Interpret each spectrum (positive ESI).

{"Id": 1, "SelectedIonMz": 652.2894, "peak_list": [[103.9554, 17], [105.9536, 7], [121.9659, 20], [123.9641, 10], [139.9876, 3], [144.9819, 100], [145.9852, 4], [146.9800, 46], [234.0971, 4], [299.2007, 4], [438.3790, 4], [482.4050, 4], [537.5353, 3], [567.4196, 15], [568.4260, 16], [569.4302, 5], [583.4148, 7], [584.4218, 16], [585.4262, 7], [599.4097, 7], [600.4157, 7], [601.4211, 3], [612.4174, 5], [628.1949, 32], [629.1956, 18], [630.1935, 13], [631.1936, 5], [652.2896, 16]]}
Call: No confident match or formula.

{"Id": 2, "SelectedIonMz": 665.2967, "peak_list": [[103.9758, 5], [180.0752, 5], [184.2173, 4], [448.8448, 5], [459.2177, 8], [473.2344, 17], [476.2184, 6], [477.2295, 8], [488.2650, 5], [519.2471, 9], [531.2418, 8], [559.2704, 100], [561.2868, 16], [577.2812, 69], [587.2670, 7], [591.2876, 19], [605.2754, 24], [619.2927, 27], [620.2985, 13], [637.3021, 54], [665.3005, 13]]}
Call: No confident match or formula.

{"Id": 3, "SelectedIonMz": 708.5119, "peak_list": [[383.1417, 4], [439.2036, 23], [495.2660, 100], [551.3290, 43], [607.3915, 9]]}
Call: No annotation.

{"Id": 4, "SelectedIonMz": 470.3641, "Charge": "1+", "peak_list": [[67.0540, 8, "C5H7+"], [69.0696, 18, "C5H9+"], [79.0543, 6, "C6H7+"], [81.0697, 100, "C6H9+"], [83.0853, 4, "C6H11+"], [93.0696, 9, "C7H9+"], [95.0853, 41, "C7H11+"], [107.0853, 9, "C8H11+"], [109.1008, 25, "C8H13+"], [115.0239, 4], [121.1010, 21, "C9H13+"], [123.1166, 12, "C9H15+"], [135.1166, 13, "C10H15+"], [137.1324, 12, "C10H17+"], [141.0547, 12, "C7H9O3+"], [149.1323, 16, "C11H17+"], [151.0752, 4, "C9H11O2+"], [159.1167, 4, "C12H15+"], [163.1474, 5, "C12H19+"], [165.0539, 4], [167.0703, 65, "C9H11O3+"], [177.1643, 5, "C13H21+"], [181.0856, 5, "C10H13O3+"], [193.0856, 5, "C11H13O3+"], [205.0863, 5, "C12H13O3+"], [207.1015, 9, "C12H15O3+"], [215.1078, 4], [282.2785, 6, "C18H36NO+"]]}
Call: The ion is C30H48NO3+. Likely class: Prenol lipids. Estimated probability 1.00.

{"Id": 5, "SelectedIonMz": 425.3054, "Charge": "1+", "peak_list": [[55.0540, 5, "C4H7+"], [67.0539, 11, "C5H7+"], [69.0696, 22, "C5H9+"], [79.0539, 8, "C6H7+"], [81.0696, 100, "C6H9+"], [83.0852, 6, "C6H11+"], [93.0696, 16, "C7H9+"], [95.0852, 51, "C7H11+"], [107.0853, 16, "C8H11+"], [109.1009, 32, "C8H13+"], [119.0853, 4, "C9H11+"], [121.1009, 19, "C9H13+"], [123.1166, 14, "C9H15+"], [135.1167, 13, "C10H15+"], [137.1323, 8, "C10H17+"], [141.0545, 10, "C7H9O3+"], [147.1167, 5, "C11H15+"], [149.1324, 16, "C11H17+"], [151.0753, 7, "C9H11O2+"], [159.1167, 5, "C12H15+"], [163.1481, 5, "C12H19+"], [165.0547, 5, "C9H9O3+"], [167.0704, 87, "C9H11O3+"], [181.0860, 5, "C10H13O3+"], [191.0704, 5, "C11H11O3+"], [205.0863, 6, "C12H13O3+"], [207.1019, 8, "C12H15O3+"], [215.1073, 4]]}
Call: Ion C28H41O3+, likely [M+H]+ of C28H40O3; structure open. Estimated probability 0.91.
Structure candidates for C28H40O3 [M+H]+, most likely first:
COC1=CC(=O)C(C)=C(CC=C(C)CCC=C(C)CCC=C(C)CCC=C(C)C)C1=O 0.45
COC1=CC(=O)C(CC=C(C)CCC=C(C)CCC=C(C)CCC=C(C)C)=C(C)C1=O (in silico) 0.03
none of these 0.52

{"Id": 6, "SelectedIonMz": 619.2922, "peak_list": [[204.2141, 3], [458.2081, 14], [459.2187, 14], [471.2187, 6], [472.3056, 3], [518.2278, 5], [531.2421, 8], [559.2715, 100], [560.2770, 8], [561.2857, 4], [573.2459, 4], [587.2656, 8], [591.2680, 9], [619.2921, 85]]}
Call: Unassigned.

{"Id": 7, "SelectedIonMz": 567.4198, "Charge": "1+", "peak_list": [[81.0697, 53, "C6H9+"], [91.0541, 21, "C7H7+"], [93.0697, 62, "C7H9+"], [95.0854, 35, "C7H11+"], [105.0697, 93, "C8H9+"], [107.0854, 59, "C8H11+"], [109.1010, 44, "C8H13+"], [119.0853, 100, "C9H11+"], [121.1010, 88, "C9H13+"], [131.0854, 29, "C10H11+"], [133.1010, 84, "C10H13+"], [135.1166, 33, "C10H15+"], [137.0959, 26, "C9H13O+"], [143.0854, 25, "C11H11+"], [145.1010, 85, "C11H13+"], [147.1166, 64, "C11H15+"], [157.1009, 50, "C12H13+"], [159.1167, 42, "C12H15+"], [169.1012, 23, "C13H13+"], [171.1168, 32, "C13H15+"], [173.1325, 30, "C13H17+"], [183.1168, 23, "C14H15+"], [185.1324, 24, "C14H17+"], [195.1166, 19, "C15H15+"], [197.1324, 28, "C15H17+"], [209.1324, 24, "C16H17+"], [211.1481, 20, "C16H19+"], [223.1479, 18, "C17H19+"]]}
Call: The ion is C40H55O2+. Likely class: Prenol lipids. Estimated probability 1.00.
